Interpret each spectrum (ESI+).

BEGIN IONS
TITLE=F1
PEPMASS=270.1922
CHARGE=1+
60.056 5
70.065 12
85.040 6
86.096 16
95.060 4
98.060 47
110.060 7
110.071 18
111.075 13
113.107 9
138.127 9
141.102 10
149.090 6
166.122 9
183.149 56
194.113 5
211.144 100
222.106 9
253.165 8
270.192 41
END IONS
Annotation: Likely formula C12H23N5O2 ([M+H]+, ion C12H24N5O2+). Likely class: Carboxylic acids and derivatives. Observed at 3.1 min. Energy setting: 50.
Peak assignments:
- 70.065: C4H8N+
- 85.040: C3H5N2O+
- 86.096: C5H12N+
- 95.060: C5H7N2+
- 98.060: C5H8NO+
- 110.060: C6H8NO+
- 110.071: C5H8N3+
- 113.107: C6H13N2+
- 138.127: C9H16N+
- 141.102: C7H13N2O+
- 166.122: C10H16NO+
- 183.149: C10H19N2O+
- 211.144: C11H19N2O2+
- 253.165: C12H21N4O2+
- 270.192: C12H24N5O2+ (precursor)
Ranked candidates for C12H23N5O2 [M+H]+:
- cyclo(L-Leu-Arg), CC(C)CC1NC(=O)C(CCCNC(=N)N)NC1=O (0.44)
- CCC(C)C1NC(=O)C(CCCNC(=N)N)NC1=O (in silico) (0.07)
- none of these (0.49)

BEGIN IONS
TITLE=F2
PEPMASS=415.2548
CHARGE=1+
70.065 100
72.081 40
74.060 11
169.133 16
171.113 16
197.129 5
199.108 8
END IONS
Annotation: Likely formula C19H34N4O6 ([M+H]+, ion C19H35N4O6+). Likely class: Polypeptides. Observed at 3.1 min. Energy setting: 50.
Peak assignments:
- 70.065: C4H8N+
- 72.081: C4H10N+
- 74.060: C3H8NO+
- 169.133: C9H17N2O+
- 171.113: C8H15N2O2+
- 197.129: C10H17N2O2+
- 199.108: C9H15N2O3+
Ranked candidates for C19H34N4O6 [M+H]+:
- CC(C)C(NC(=O)C(NC(=O)C1CCCN1C(=O)C(N)C(C)O)C(C)C)C(=O)O (in silico) (0.21)
- none of these (0.79)

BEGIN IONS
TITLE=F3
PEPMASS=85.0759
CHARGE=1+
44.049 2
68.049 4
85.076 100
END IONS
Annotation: Ion formula C4H9N2+; adduct and structure open. Observed at 3.1 min. Energy setting: 50.
Peak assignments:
- 44.049: C2H6N+
- 68.049: C4H6N+
- 85.076: C4H9N2+ (precursor)

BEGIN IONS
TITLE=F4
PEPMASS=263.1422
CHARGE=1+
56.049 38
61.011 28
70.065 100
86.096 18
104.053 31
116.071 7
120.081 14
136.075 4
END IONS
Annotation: Ion formula C11H23N2O3S+; adduct and structure open. Likely class: Carboxylic acids and derivatives. Observed at 3.1 min. Energy setting: 50.
Peak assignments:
- 56.049: C3H6N+
- 61.011: C2H5S+
- 70.065: C4H8N+
- 86.096: C5H12N+
- 104.053: C4H10NS+
- 116.071: C5H10NO2+
- 120.081: C8H10N+
- 136.075: C8H10NO+

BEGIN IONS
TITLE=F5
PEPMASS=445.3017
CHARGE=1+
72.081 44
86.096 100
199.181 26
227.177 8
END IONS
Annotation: Likely formula C21H40N4O6 ([M+H]+, ion C21H41N4O6+). Observed at 3.1 min. Energy setting: 50.
Peak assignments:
- 72.081: C4H10N+
- 86.096: C5H12N+
- 199.181: C11H23N2O+

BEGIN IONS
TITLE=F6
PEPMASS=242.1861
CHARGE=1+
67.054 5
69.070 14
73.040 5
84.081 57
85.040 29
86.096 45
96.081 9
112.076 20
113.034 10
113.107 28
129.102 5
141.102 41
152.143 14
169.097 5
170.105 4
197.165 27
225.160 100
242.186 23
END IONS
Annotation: Likely formula C12H23N3O2 ([M+H]+, ion C12H24N3O2+). Observed at 3.1 min. Energy setting: 50.
Peak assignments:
- 67.054: C5H7+
- 69.070: C5H9+
- 73.040: C2H5N2O+
- 84.081: C5H10N+
- 85.040: C3H5N2O+
- 86.096: C5H12N+
- 96.081: C6H10N+
- 112.076: C6H10NO+
- 113.034: C4H5N2O2+
- 113.107: C6H13N2+
- 129.102: C6H13N2O+
- 141.102: C7H13N2O+
- 152.143: C10H18N+
- 169.097: C8H13N2O2+
- 197.165: C11H21N2O+
- 225.160: C12H21N2O2+
- 242.186: C12H24N3O2+ (precursor)
Ranked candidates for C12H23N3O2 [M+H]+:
- 3-(4-aminobutyl)-6-(2-methylpropyl)piperazine-2,5-dione, CC(C)CC1NC(=O)C(CCCCN)NC1=O (0.34)
- 3-(4-aminobutyl)-6-[(2S)-butan-2-yl]piperazine-2,5-dione, CCC(C)C1NC(=O)C(CCCCN)NC1=O (in silico) (0.12)
- none of these (0.54)

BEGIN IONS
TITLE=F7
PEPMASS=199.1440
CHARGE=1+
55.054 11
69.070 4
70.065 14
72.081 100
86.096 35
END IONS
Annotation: Ion formula C10H19N2O2+; adduct and structure open. Observed at 3.1 min. Energy setting: 50.
Peak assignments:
- 55.054: C4H7+
- 69.070: C5H9+
- 70.065: C4H8N+
- 72.081: C4H10N+
- 86.096: C5H12N+

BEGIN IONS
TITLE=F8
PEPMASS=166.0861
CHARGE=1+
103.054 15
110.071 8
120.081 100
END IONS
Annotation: Ion formula C9H12NO2+; adduct and structure open. Likely class: Carboxylic acids and derivatives. May be an in-source fragment. Observed at 3.1 min. Energy setting: 50.
Peak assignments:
- 103.054: C8H7+
- 120.081: C8H10N+

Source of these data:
Organism: Escherichia coli
Mass spectrometer: Thermo Orbitrap Exploris 240
Run details: dose: 4x MIC; material: culture supernatant; time: 2 h; strain: clinical isolate; sample source: E coli bacteria medium supernatant; timepoint: 2h
Title: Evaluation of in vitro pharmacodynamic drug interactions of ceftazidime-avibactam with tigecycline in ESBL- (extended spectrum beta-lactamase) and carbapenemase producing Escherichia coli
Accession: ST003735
